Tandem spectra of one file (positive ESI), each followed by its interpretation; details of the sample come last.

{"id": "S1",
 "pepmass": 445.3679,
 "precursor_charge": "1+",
 "peaks": [[81.0706, 0.413, "C6H9+"], [93.0705, 0.258, "C7H9+"], [95.0861, 1.000, "C7H11+"], [107.0860, 0.291, "C8H11+"], [109.1016, 0.434, "C8H13+"], [119.0857, 0.279, "C9H11+"], [121.1014, 0.318, "C9H13+"], [123.1171, 0.406, "C9H15+"], [399.3622, 0.457], [427.3587, 0.649, "C29H47O2+ (loss of H2O)"]]}
Interpretation: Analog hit: Allobetulin | CC1(C)CCC23CCC4(C)C(CCC5C6(C)CCC(O)C(C)(C)C6CCC54C)C2C1OC3 | [M+H]+ | delta +1.9793 | +O -CH2. (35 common, 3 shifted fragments) Ion C29H49O3+, neutral C29H48O3. Treat the relationship as a lead only. Energy setting: 27.5.

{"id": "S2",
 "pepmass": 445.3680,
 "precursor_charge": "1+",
 "peaks": [[95.0861, 0.655, "C7H11+"], [119.0859, 0.296, "C9H11+"], [121.1016, 0.358, "C9H13+"], [135.1170, 0.287, "C10H15+"], [159.1171, 0.330, "C12H15+"], [191.1796, 0.870, "C14H23+"], [201.1639, 0.286, "C15H21+"], [209.1903, 1.000], [237.1852, 0.321], [445.3681, 0.812, "C29H49O3+ precursor"]]}
Interpretation: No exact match. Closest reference: Protopanaxadiol, CC(C)=CCCC(C)(O)C1CCC2(C)C1C(O)CC1C3(C)CCC(O)C(C)(C)C3CCC12C ([M+H-H2O]+ 443.3884), shifted by +1.9793 (+O -CH2). (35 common, 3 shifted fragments) That gives C29H49O3+. The formula is firmer than the structure. Energy setting: 27.5.

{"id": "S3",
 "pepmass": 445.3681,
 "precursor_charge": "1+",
 "peaks": [[69.0707, 0.124, "C5H9+"], [81.0705, 0.183, "C6H9+"], [95.0861, 0.347, "C7H11+"], [107.0861, 0.165, "C8H11+"], [109.1016, 0.248, "C8H13+"], [147.1170, 0.127, "C11H15+"], [165.0913, 0.403, "C10H13O2+"], [203.1795, 0.207, "C15H23+"], [305.2480, 0.192, "C20H33O2+"], [445.3681, 1.000, "C29H49O3+ precursor"]]}
Interpretation: The ion is C29H49O3+. Confidence 0.99. Energy setting: 27.5.

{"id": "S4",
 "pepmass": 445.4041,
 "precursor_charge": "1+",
 "peaks": [[69.0707, 0.356, "C5H9+"], [81.0706, 0.964, "C6H9+"], [93.0704, 0.295, "C7H9+"], [95.0861, 1.000, "C7H11+"], [107.0860, 0.416, "C8H11+"], [109.1015, 0.636, "C8H13+"], [121.1016, 0.315, "C9H13+"], [123.1173, 0.397, "C9H15+"], [137.1326, 0.414, "C10H17+"], [427.3947, 0.520, "C30H51O+ (loss of H2O)"]]}
Interpretation: Ion C30H53O2+, likely [M+H]+ of C30H52O2; structure open. Confidence 0.73. Energy setting: 27.5.

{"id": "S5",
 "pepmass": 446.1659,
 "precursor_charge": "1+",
 "peaks": [[56.0504, 0.072, "C3H6N+"], [74.0608, 1.000, "C3H8NO+"], [98.0605, 0.090, "C5H8NO+"], [109.0289, 0.069, "C6H5O2+"], [116.0710, 0.477, "C5H10NO2+"], [120.0658, 0.185, "C4H10NO3+"], [144.0657, 0.573, "C6H10NO3+"], [162.0765, 0.090, "C6H12NO4+"], [270.0976, 0.137, "C12H16NO6+"], [288.1078, 0.068, "C12H18NO7+"]]}
Interpretation: Ion formula probably C19H28NO11+. Confidence 0.89. Energy setting: 27.5.

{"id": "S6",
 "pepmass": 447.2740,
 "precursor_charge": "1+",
 "peaks": [[67.0551, 0.425, "C5H7+"], [79.0549, 0.375, "C6H7+"], [81.0342, 0.608, "C5H5O+"], [81.0706, 0.270, "C6H9+"], [91.0548, 0.273, "C7H7+"], [93.0704, 0.361, "C7H9+"], [95.0497, 0.264, "C6H7O+"], [135.1169, 0.276, "C10H15+"], [193.1225, 0.231, "C12H17O2+"], [447.2744, 1.000, "C26H39O6+ precursor"]]}
Interpretation: The ion is C26H39O6+. Confidence 0.99. Energy setting: 27.5.

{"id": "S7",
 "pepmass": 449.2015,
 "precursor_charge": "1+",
 "peaks": [[107.0496, 0.517, "C7H7O+"], [135.0805, 0.163, "C9H11O+"], [163.0755, 0.357, "C10H11O2+"], [167.0705, 1.000, "C9H11O3+"], [168.0650, 0.090], [195.1018, 0.284, "C11H15O3+"], [213.1123, 0.895, "C11H17O4+"], [287.1490, 0.324, "C14H23O6+"], [299.0555, 0.088], [329.0653, 0.087]]}
Interpretation: Ion C20H33O11+, likely [M+H]+ of C20H32O11; structure open. Confidence 0.99. Energy setting: 27.5.

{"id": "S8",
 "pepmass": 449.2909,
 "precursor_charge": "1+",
 "peaks": [[67.0551, 0.970, "C5H7+"], [69.0708, 0.328, "C5H9+"], [79.0550, 0.674, "C6H7+"], [81.0707, 0.804, "C6H9+"], [91.0549, 0.371, "C7H7+"], [93.0705, 0.922, "C7H9+"], [107.0860, 0.546, "C8H11+"], [135.1171, 0.483, "C10H15+"], [149.1328, 0.317, "C11H17+"], [449.2914, 1.000, "C26H41O6+ precursor"]]}
Interpretation: The ion is C26H41O6+. Confidence 0.99. Energy setting: 27.5.

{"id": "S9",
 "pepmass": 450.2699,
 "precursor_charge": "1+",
 "peaks": [[71.0499, 0.127, "C4H7O+"], [105.0704, 0.124, "C8H9+"], [107.0860, 0.181, "C8H11+"], [109.1016, 0.187, "C8H13+"], [121.1015, 0.204, "C9H13+"], [137.0962, 0.356, "C9H13O+"], [147.1169, 0.170, "C11H15+"], [235.1695, 0.352, "C15H23O2+"], [239.1278, 0.159, "C13H19O4+"], [253.1800, 1.000, "C15H25O3+"]]}
Interpretation: Ion C21H40NO9+, likely [M+NH4]+ of C21H36O9; structure open. Confidence 0.96. Energy setting: 27.5.
Ranked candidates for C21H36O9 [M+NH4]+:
  Glucosyl (2E,6E,10x)-10,11-dihydroxy-2,6-farnesadienoate, CC(=CC(=O)OC1OC(CO)C(O)C(O)C1O)CCC=C(C)CCC(O)C(C)(C)O: 0.32
  not listed: 0.68

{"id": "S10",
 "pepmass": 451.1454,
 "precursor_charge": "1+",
 "peaks": [[69.0344, 0.028], [81.0343, 0.034], [85.0292, 0.049, "C4H5O2+"], [109.0289, 0.037], [127.0394, 0.101, "C6H7O3+"], [143.0340, 0.037], [153.0186, 1.000, "C7H5O4+"], [171.0292, 0.116, "C7H7O5+"], [297.0609, 0.043], [315.0715, 0.157, "C13H15O9+"]]}
Interpretation: Ion C18H27O13+, likely [M+H]+ of C18H26O13; structure open. Confidence 0.99. Energy setting: 27.5.
Ranked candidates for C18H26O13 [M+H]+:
  CC(O)(CO)C(O)COC1OC(COC(=O)c2cc(O)c(O)c(O)c2)C(O)C(O)C1O: 0.12
  CC(O)(COC1OC(COC(=O)c2cc(O)c(O)c(O)c2)C(O)C(O)C1O)C(O)CO (in silico): 0.06
  not listed: 0.82

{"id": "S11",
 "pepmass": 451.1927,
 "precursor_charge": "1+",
 "peaks": [[85.0291, 0.872, "C4H5O2+"], [97.0290, 0.324, "C5H5O2+"], [127.0393, 0.243, "C6H7O3+"], [140.0708, 0.702, "C7H10NO2+"], [145.0498, 0.371, "C6H9O4+"], [163.0604, 0.241, "C6H11O5+"], [164.0708, 0.187, "C9H10NO2+"], [182.0814, 1.000, "C9H12NO3+"], [206.0813, 0.489, "C11H12NO3+"], [302.1238, 0.255, "C13H20NO7+"]]}
Interpretation: Ion C18H31N2O11+, likely [M+NH4]+ of C18H27NO11; structure open. Confidence 0.95. Energy setting: 27.5.

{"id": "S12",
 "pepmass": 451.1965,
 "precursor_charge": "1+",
 "peaks": [[123.0445, 0.201, "C7H7O2+"], [137.0599, 0.203, "C8H9O2+"], [147.0443, 0.509, "C9H7O2+"], [155.0704, 0.195, "C8H11O3+"], [167.0707, 0.781, "C9H11O3+"], [175.0757, 0.536, "C11H11O2+"], [181.0862, 0.408, "C10H13O3+"], [193.0864, 0.181, "C11H13O3+"], [329.1385, 0.286, "C19H21O5+"], [347.1492, 1.000, "C19H23O6+"]]}
Interpretation: Ion C23H31O9+, likely [M+H]+ of C23H30O9; structure open. Confidence 0.91. Energy setting: 27.5.

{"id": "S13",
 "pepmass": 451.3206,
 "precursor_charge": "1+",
 "peaks": [[81.0706, 0.374, "C6H9+"], [95.0860, 0.308, "C7H11+"], [105.0704, 0.331, "C8H9+"], [119.0859, 0.400, "C9H11+"], [145.1012, 0.257, "C11H13+"], [175.1484, 0.459, "C13H19+"], [339.2319, 0.601, "C23H31O2+"], [405.3156, 0.257, "C29H41O+ (loss of CH2O2)"], [433.3103, 0.432, "C30H41O2+ (loss of H2O)"], [451.3199, 1.000, "C30H43O3+ precursor"]]}
Interpretation: The ion is C30H43O3+. Confidence 1.00. Energy setting: 27.5.

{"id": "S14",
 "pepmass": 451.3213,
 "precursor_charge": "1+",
 "peaks": [[81.0707, 0.190, "C6H9+"], [93.0705, 0.165, "C7H9+"], [95.0862, 0.196, "C7H11+"], [105.0705, 0.210, "C8H9+"], [107.0860, 0.192, "C8H11+"], [119.0860, 0.351, "C9H11+"], [133.1015, 0.201, "C10H13+"], [145.1016, 0.166, "C11H13+"], [405.3157, 0.497, "C29H41O+ (loss of CH2O2)"], [451.3223, 1.000, "C30H43O3+ precursor"]]}
Interpretation: The ion is C30H43O3+. Confidence 1.00. Energy setting: 27.5.

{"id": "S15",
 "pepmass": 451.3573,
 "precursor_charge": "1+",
 "peaks": [[81.0706, 0.359, "C6H9+"], [93.0705, 0.267, "C7H9+"], [95.0861, 0.319, "C7H11+"], [107.0861, 0.347, "C8H11+"], [133.1014, 0.221, "C10H13+"], [149.1327, 0.383, "C11H17+"], [163.1483, 0.556, "C12H19+"], [255.2113, 0.256, "C19H27+"], [327.2320, 0.263, "C22H31O2+"], [451.3582, 1.000, "C31H47O2+ precursor"]]}
Interpretation: The ion is C31H47O2+. Confidence 0.98. Energy setting: 27.5.

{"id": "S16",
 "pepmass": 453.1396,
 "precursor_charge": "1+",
 "peaks": [[69.0344, 0.092, "C4H5O+"], [85.0291, 0.220, "C4H5O2+"], [97.0291, 0.069, "C5H5O2+"], [123.0444, 0.520, "C7H7O2+"], [127.0393, 0.071, "C6H7O3+"], [137.0598, 0.056, "C8H9O2+"], [139.0391, 1.000, "C7H7O3+"], [147.0443, 0.144, "C9H7O2+"], [165.0550, 0.169, "C9H9O3+"], [291.0869, 0.149, "C15H15O6+"]]}
Interpretation: Ion C21H25O11+, likely [M+H]+ of C21H24O11; structure open. Likely class: Flavonoids. Confidence 0.95. Energy setting: 27.5.
Ranked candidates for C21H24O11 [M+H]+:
  Catechin 7-O-glucopyranoside, OCC1OC(Oc2cc(O)c3c(c2)OC(c2ccc(O)c(O)c2)C(O)C3)C(O)C(O)C1O: 0.50
  Catechin-5-O-glucoside, OCC1OC(Oc2cc(O)cc3c2CC(O)C(c2ccc(O)c(O)c2)O3)C(O)C(O)C1O: 0.17
  Catechin 4'-O-glucopyranoside, OCC1OC(Oc2ccc(C3Oc4cc(O)cc(O)c4CC3O)cc2O)C(O)C(O)C1O: 0.07
  Catechin 3'-glucoside, OCC1OC(Oc2cc(C3Oc4cc(O)cc(O)c4CC3O)ccc2O)C(O)C(O)C1O: 0.05
  not listed: 0.21

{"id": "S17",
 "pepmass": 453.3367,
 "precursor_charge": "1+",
 "peaks": [[95.0861, 0.643, "C7H11+"], [105.0703, 0.552, "C8H9+"], [107.0860, 0.898, "C8H11+"], [119.0859, 0.912, "C9H11+"], [121.1015, 0.661, "C9H13+"], [133.1013, 0.568, "C10H13+"], [175.1483, 0.902, "C13H19+"], [177.1640, 0.526, "C13H21+"], [435.3266, 1.000, "C30H43O2+ (loss of H2O)"], [453.3385, 0.749, "C30H45O3+ precursor"]]}
Interpretation: The ion is C30H45O3+. Confidence 1.00. Energy setting: 27.5.

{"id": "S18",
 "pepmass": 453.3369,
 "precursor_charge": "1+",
 "peaks": [[81.0706, 0.463, "C6H9+"], [107.0860, 0.415, "C8H11+"], [119.0859, 0.720, "C9H11+"], [133.1014, 0.423, "C10H13+"], [175.1484, 0.462, "C13H19+"], [187.1484, 0.388, "C14H19+"], [189.1639, 0.421, "C14H21+"], [201.1640, 0.422, "C15H21+"], [435.3267, 0.725, "C30H43O2+ (loss of H2O)"], [453.3384, 1.000, "C30H45O3+ precursor"]]}
Interpretation: The ion is C30H45O3+. Confidence 1.00. Energy setting: 27.5.

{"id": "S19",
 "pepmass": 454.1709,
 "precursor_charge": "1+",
 "peaks": [[85.0290, 0.081, "C4H5O2+"], [186.0915, 0.322, "C12H12NO+"], [210.0913, 0.200, "C14H12NO+"], [214.0864, 0.570, "C13H12NO2+"], [228.1019, 0.056, "C14H14NO2+"], [238.0865, 0.141, "C15H12NO2+"], [256.0970, 0.210, "C15H14NO3+"], [274.1075, 1.000, "C15H16NO4+"], [292.1178, 0.673, "C15H18NO5+"], [454.1724, 0.528, "C21H28NO10+ precursor"]]}
Interpretation: The ion is C21H28NO10+. Confidence 0.99. Energy setting: 27.5.

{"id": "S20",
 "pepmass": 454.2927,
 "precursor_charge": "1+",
 "peaks": [[57.0708, 0.216, "C4H9+"], [62.0609, 0.267, "C2H8NO+"], [71.0863, 0.147, "C5H11+"], [81.0706, 0.071, "C6H9+"], [85.1019, 0.083, "C6H13+"], [95.0861, 0.110, "C7H11+"], [98.9847, 0.061, "H4O4P+"], [282.2792, 0.114, "C18H36NO+"], [313.2737, 1.000, "C19H37O3+"], [393.2393, 0.072]]}
Interpretation: Lipid: LPE 16:0 (C21H44NO7P, [M+H]+). Branching and the place of the chain on the backbone are not determined. Energy setting: 27.5.

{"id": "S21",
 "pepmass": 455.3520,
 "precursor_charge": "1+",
 "peaks": [[119.0859, 0.180, "C9H11+"], [133.1013, 0.159, "C10H13+"], [135.1170, 0.147, "C10H15+"], [189.1639, 0.330, "C14H21+"], [207.1744, 0.721, "C14H23O+"], [229.1588, 0.610, "C16H21O+"], [233.1538, 0.224, "C15H21O2+"], [247.1694, 0.191, "C16H23O2+"], [437.3424, 0.280, "C30H45O2+ (loss of H2O)"], [455.3525, 1.000, "C30H47O3+ precursor"]]}
Interpretation: The ion is C30H47O3+. Likely class: Prenol lipids. Confidence 1.00. Energy setting: 27.5.

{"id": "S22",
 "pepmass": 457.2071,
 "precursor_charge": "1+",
 "peaks": [[95.0862, 0.249, "C7H11+"], [107.0860, 0.323, "C8H11+"], [109.1016, 0.203, "C8H13+"], [121.1014, 0.399, "C9H13+"], [133.1014, 0.252, "C10H13+"], [135.0806, 0.189, "C9H11O+"], [149.1327, 0.182, "C11H17+"], [151.1119, 0.818, "C10H15O+"], [191.1431, 0.895, "C13H19O+"], [209.1537, 1.000, "C13H21O2+"]]}
Interpretation: The ion is C22H33O10+. Confidence 0.95. Energy setting: 27.5.

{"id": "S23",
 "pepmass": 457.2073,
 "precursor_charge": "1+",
 "peaks": [[69.0344, 0.109, "C4H5O+"], [85.0292, 0.138, "C4H5O2+"], [105.0704, 0.164, "C8H9+"], [121.1015, 0.125, "C9H13+"], [133.1014, 0.138, "C10H13+"], [137.0964, 0.139, "C9H13O+"], [151.1120, 0.202, "C10H15O+"], [161.0963, 0.110, "C11H13O+"], [165.1277, 0.254, "C11H17O+"], [209.1538, 1.000, "C13H21O2+"]]}
Interpretation: Ion C22H33O10+, likely [M+H]+ of C22H32O10; structure open. Confidence 0.93. Energy setting: 27.5.
Ranked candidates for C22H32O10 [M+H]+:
  CC1=CC(=O)CC(C)(C)C1C=CC(C)OC1OC(COC(=O)CC(=O)O)C(O)C(O)C1O (in silico): 0.15
  not listed: 0.85

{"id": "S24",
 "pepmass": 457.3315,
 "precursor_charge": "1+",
 "peaks": [[95.0861, 0.369, "C7H11+"], [107.0860, 0.199, "C8H11+"], [119.0858, 0.182, "C9H11+"], [133.1014, 0.164, "C10H13+"], [135.1169, 0.205, "C10H15+"], [189.1639, 0.179, "C14H21+"], [207.1747, 0.210, "C14H23O+"], [217.1225, 0.309], [439.3204, 0.236, "C29H43O3+ (loss of H2O)"], [457.3306, 1.000, "C29H45O4+ precursor"]]}
Interpretation: Level 3: related to the [M+H]+ ion of a known compound, CC(=CCCC(C)C1CCC2(C)C3=CCC4C(C)(C)C(=O)CCC4(C)C3CCC12C)C(=O)O, with +O -CH2 (+1.9793 Da). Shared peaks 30, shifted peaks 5. Likely C29H44O4, observed as [M+H]+. The formula is firmer than the structure. Energy setting: 27.5.

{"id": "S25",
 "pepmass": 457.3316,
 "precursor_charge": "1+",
 "peaks": [[105.0704, 0.107, "C8H9+"], [107.0861, 0.117, "C8H11+"], [119.0859, 0.120, "C9H11+"], [133.1014, 0.130, "C10H13+"], [135.1170, 0.148, "C10H15+"], [171.1170, 0.105, "C13H15+"], [189.1640, 0.242, "C14H21+"], [207.1745, 0.508, "C14H23O+"], [217.1226, 1.000, "C14H17O2+"], [439.3210, 0.335, "C29H43O3+ (loss of H2O)"]]}
Interpretation: The ion is C29H45O4+. Confidence 1.00. Energy setting: 27.5.

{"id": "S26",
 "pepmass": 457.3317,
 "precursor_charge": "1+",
 "peaks": [[81.0706, 0.425, "C6H9+"], [93.0704, 0.359, "C7H9+"], [95.0861, 0.508, "C7H11+"], [105.0704, 0.377, "C8H9+"], [107.0859, 0.447, "C8H11+"], [119.0858, 0.410, "C9H11+"], [121.1015, 1.000, "C9H13+"], [173.1325, 0.312, "C13H17+"], [409.3090, 0.377], [439.3167, 0.397]]}
Interpretation: The ion is C29H45O4+. Confidence 1.00. Energy setting: 27.5.

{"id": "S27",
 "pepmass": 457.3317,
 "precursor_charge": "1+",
 "peaks": [[81.0706, 0.650, "C6H9+"], [95.0862, 0.803, "C7H11+"], [105.0704, 0.537, "C8H9+"], [107.0860, 0.828, "C8H11+"], [109.1017, 0.536, "C8H13+"], [119.0859, 0.696, "C9H11+"], [121.1016, 0.751, "C9H13+"], [187.1484, 1.000, "C14H19+"], [201.1641, 0.542, "C15H21+"], [411.3251, 0.686, "C28H43O2+ (loss of CH2O2)"]]}
Interpretation: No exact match. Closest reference: Asiatic Acid, CC1CCC2(C(=O)O)CCC3(C)C(=CCC4C5(C)CC(O)C(O)C(C)(CO)C5CCC43C)C2C1C ([M+H-H2O]+ 471.3469), shifted by -14.0157 (-CH2). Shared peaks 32, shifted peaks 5. That gives C29H45O4+. The scaffold is a hypothesis. Energy setting: 27.5.

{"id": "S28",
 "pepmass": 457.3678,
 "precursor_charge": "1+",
 "peaks": [[81.0706, 0.372, "C6H9+"], [95.0861, 0.700, "C7H11+"], [107.0861, 0.534, "C8H11+"], [109.1016, 0.399, "C8H13+"], [119.0859, 0.329, "C9H11+"], [121.1015, 0.444, "C9H13+"], [163.1483, 0.505, "C12H19+"], [189.1641, 0.366, "C14H21+"], [203.1796, 0.491, "C15H23+"], [411.3624, 1.000, "C29H47O+ (loss of CH2O2)"]]}
Interpretation: Ion C30H49O3+, likely [M+H]+ of C30H48O3; structure open. Likely class: Prenol lipids. Confidence 0.96. Energy setting: 27.5.
Ranked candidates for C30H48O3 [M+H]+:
  Oleanolic acid, CC1(C)CCC2(C(=O)O)CCC3(C)C(=CCC4C5(C)CCC(O)C(C)(C)C5CCC43C)C2C1: 0.30
  Ursolic acid, CC1CCC2(C(=O)O)CCC3(C)C(=CCC4C5(C)CCC(O)C(C)(C)C5CCC43C)C2C1C: 0.15
  CC(C)=C1CCC2(C(=O)O)CCC3(C)C(CCC4C5(C)CCC(O)C(C)(C)C5CCC43C)C12: 0.08
  28-oxoallobetulin, CC1(C)CCC23CCC4(C)C(CCC5C6(C)CCC(O)C(C)(C)C6CCC54C)C2C1OC3=O: 0.04
  Maprounic acid, CC1(C)CCC2(C(=O)O)CC=C3C(C)(CCC4C3(C)CCC3C(C)(C)C(O)CCC43C)C2C1: 0.03
  not listed: 0.40

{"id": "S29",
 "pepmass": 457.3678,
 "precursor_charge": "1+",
 "peaks": [[95.0861, 0.399, "C7H11+"], [107.0859, 0.244, "C8H11+"], [119.0858, 0.240, "C9H11+"], [123.0807, 0.466, "C8H11O+"], [133.1013, 0.310, "C10H13+"], [135.1169, 0.273, "C10H15+"], [189.1638, 0.547, "C14H21+"], [207.1744, 1.000, "C14H23O+"], [235.1693, 0.919, "C15H23O2+"], [457.3691, 0.673, "C30H49O3+ precursor"]]}
Interpretation: Ion C30H49O3+, likely [M+H]+ of C30H48O3; structure open. Confidence 0.88. Energy setting: 27.5.
Ranked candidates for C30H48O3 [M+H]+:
  Glycyrrhetol, CC1(CO)CCC2(C)CCC3(C)C(=CC(=O)C4C5(C)CCC(O)C(C)(C)C5CCC43C)C2C1: 0.06
  Oleanolic acid, CC1(C)CCC2(C(=O)O)CCC3(C)C(=CCC4C5(C)CCC(O)C(C)(C)C5CCC43C)C2C1: 0.04
  16-Deoxysaikogenin F, CC1(C)CCC23CCC4(C)C5(C)CCC6C(C)(CO)C(O)CCC6(C)C5C=CC4(OC2)C3C1: 0.03
  not listed: 0.87

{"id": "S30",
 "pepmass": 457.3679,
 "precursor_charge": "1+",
 "peaks": [[95.0862, 0.431, "C7H11+"], [107.0860, 0.230, "C8H11+"], [109.1017, 0.127, "C8H13+"], [121.1016, 0.130, "C9H13+"], [123.0808, 0.550, "C8H11O+"], [147.1170, 0.178, "C11H15+"], [201.1642, 0.223, "C15H21+"], [219.1746, 1.000, "C15H23O+"], [439.3571, 0.126, "C30H47O2+ (loss of H2O)"], [457.3685, 0.611, "C30H49O3+ precursor"]]}
Interpretation: Level 3: related to the [M+H-2H2O]+ ion of Protopanaxatriol, CC(C)=CCCC(C)(O)C1CCC2(C)C1C(O)CC1C3(C)CCC(O)C(C)(C)C3C(O)CC12C, with +O (+15.9949 Da). (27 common, 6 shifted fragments) That gives C30H49O3+. The formula is firmer than the structure. Energy setting: 27.5.

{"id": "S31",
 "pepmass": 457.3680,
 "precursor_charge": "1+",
 "peaks": [[95.0861, 0.300, "C7H11+"], [107.0859, 0.178, "C8H11+"], [119.0859, 0.166, "C9H11+"], [123.0808, 0.191, "C8H11O+"], [145.1012, 0.167, "C11H13+"], [175.1484, 1.000, "C13H19+"], [177.1639, 0.158, "C13H21+"], [219.1746, 0.418, "C15H23O+"], [439.3593, 0.221, "C30H47O2+ (loss of H2O)"], [457.3691, 0.602, "C30H49O3+ precursor"]]}
Interpretation: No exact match. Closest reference: Protopanaxatriol, CC(C)=CCCC(C)(O)C1CCC2(C)C1C(O)CC1C3(C)CCC(O)C(C)(C)C3C(O)CC12C ([M+H-2H2O]+ 441.3727), shifted by +15.9949 (+O). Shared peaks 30, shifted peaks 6. Ion formula C30H49O3+. The link is tentative. Energy setting: 27.5.

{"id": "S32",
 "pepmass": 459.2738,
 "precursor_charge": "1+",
 "peaks": [[67.0551, 0.226, "C5H7+"], [79.0549, 0.255, "C6H7+"], [81.0342, 0.525, "C5H5O+"], [81.0706, 0.205, "C6H9+"], [91.0549, 0.283, "C7H7+"], [105.0703, 0.203, "C8H9+"], [193.1225, 0.280, "C12H17O2+"], [367.2269, 0.240, "C24H31O3+ (loss of C3H8O3)"], [385.2373, 0.226, "C24H33O4+ (loss of C3H6O2)"], [459.2743, 1.000, "C27H39O6+ precursor"]]}
Interpretation: The ion is C27H39O6+. Confidence 0.94. Energy setting: 27.5.

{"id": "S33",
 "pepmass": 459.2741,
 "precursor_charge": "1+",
 "peaks": [[67.0551, 0.214, "C5H7+"], [79.0549, 0.240, "C6H7+"], [81.0342, 0.509, "C5H5O+"], [81.0705, 0.188, "C6H9+"], [91.0548, 0.212, "C7H7+"], [95.0497, 0.186, "C6H7O+"], [193.1224, 0.304, "C12H17O2+"], [367.2267, 0.280, "C24H31O3+ (loss of C3H8O3)"], [385.2373, 0.250, "C24H33O4+ (loss of C3H6O2)"], [459.2744, 1.000, "C27H39O6+ precursor"]]}
Interpretation: The ion is C27H39O6+. Confidence 0.96. Energy setting: 27.5.

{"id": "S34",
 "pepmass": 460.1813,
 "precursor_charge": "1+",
 "peaks": [[71.0500, 0.050, "C4H7O+"], [74.0608, 0.066, "C3H8NO+"], [85.0291, 0.092, "C4H5O2+"], [88.1128, 0.030], [91.0548, 0.092, "C7H7+"], [106.0657, 0.096, "C7H8N+"], [116.0710, 0.031], [134.0602, 1.000, "C8H8NO+"], [144.0658, 0.030], [152.0708, 0.190, "C8H10NO2+"]]}
Interpretation: The ion is C20H30NO11+. Confidence 1.00. Energy setting: 27.5.

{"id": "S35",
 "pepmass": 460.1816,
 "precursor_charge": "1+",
 "peaks": [[57.0343, 0.153, "C3H5O+"], [69.0343, 0.262, "C4H5O+"], [73.0292, 0.286, "C3H5O2+"], [85.0291, 0.474, "C4H5O2+"], [97.0289, 0.401, "C5H5O2+"], [115.0393, 0.182, "C5H7O3+"], [131.0493, 0.962, "C9H7O+"], [133.0497, 0.277, "C5H9O4+"], [145.0496, 0.195, "C6H9O4+"], [149.0598, 1.000, "C9H9O2+"]]}
Interpretation: The ion is C20H30NO11+. Confidence 1.00. Energy setting: 27.5.

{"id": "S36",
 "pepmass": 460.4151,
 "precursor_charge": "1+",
 "peaks": [[69.0706, 0.447, "C5H9+"], [81.0705, 0.771, "C6H9+"], [93.0705, 0.688, "C7H9+"], [95.0862, 1.000, "C7H11+"], [107.0859, 0.579, "C8H11+"], [109.1018, 0.667, "C8H13+"], [119.0859, 0.635, "C9H11+"], [121.1015, 0.396, "C9H13+"], [123.1171, 0.398, "C9H15+"], [135.1169, 0.559, "C10H15+"]]}
Interpretation: Ion C30H54NO2+, likely [M+NH4]+ of C30H50O2; structure open. Confidence 0.93. Energy setting: 27.5.
Ranked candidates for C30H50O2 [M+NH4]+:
  diepoxysqualene, CC(=CCCC=C(C)CCC=C(C)CCC1OC1(C)C)CCC=C(C)CCC1OC1(C)C: 0.20
  CC(=CCCC=C(C)CCC1OC1(C)C)CCC=C(C)CCC=C(C)CCC1OC1(C)C: 0.03
  not listed: 0.77

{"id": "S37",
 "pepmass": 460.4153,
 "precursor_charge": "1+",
 "peaks": [[67.0551, 0.479, "C5H7+"], [81.0706, 1.000, "C6H9+"], [91.0550, 0.442, "C7H7+"], [93.0705, 0.696, "C7H9+"], [95.0861, 0.998, "C7H11+"], [107.0861, 0.882, "C8H11+"], [109.1017, 0.632, "C8H13+"], [119.0858, 0.495, "C9H11+"], [121.1015, 0.596, "C9H13+"], [135.1171, 0.628, "C10H15+"]]}
Interpretation: Ion C30H54NO2+, likely [M+NH4]+ of C30H50O2; structure open. Confidence 0.94. Energy setting: 27.5.
Ranked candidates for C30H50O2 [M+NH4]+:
  diepoxysqualene, CC(=CCCC=C(C)CCC=C(C)CCC1OC1(C)C)CCC=C(C)CCC1OC1(C)C: 0.20
  CC(=CCCC=C(C)CCC1OC1(C)C)CCC=C(C)CCC=C(C)CCC1OC1(C)C: 0.03
  not listed: 0.77

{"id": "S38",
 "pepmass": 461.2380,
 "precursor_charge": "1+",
 "peaks": [[69.0707, 0.142, "C5H9+"], [81.0706, 0.126, "C6H9+"], [85.0291, 0.106, "C4H5O2+"], [95.0861, 0.239, "C7H11+"], [99.0810, 0.198, "C6H11O+"], [107.0860, 0.290, "C8H11+"], [121.1014, 0.477, "C9H13+"], [177.1639, 1.000, "C13H21+"], [195.1746, 0.203, "C13H23O+"], [213.1850, 0.406, "C13H25O2+"]]}
Interpretation: The ion is C22H37O10+. Confidence 1.00. Energy setting: 27.5.

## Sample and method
Study organism: Camellia sinensis
Acquired on: Q Exactive
Title: Reference metabolome of Camellia sinensis, several tissues, redundant spectra removed
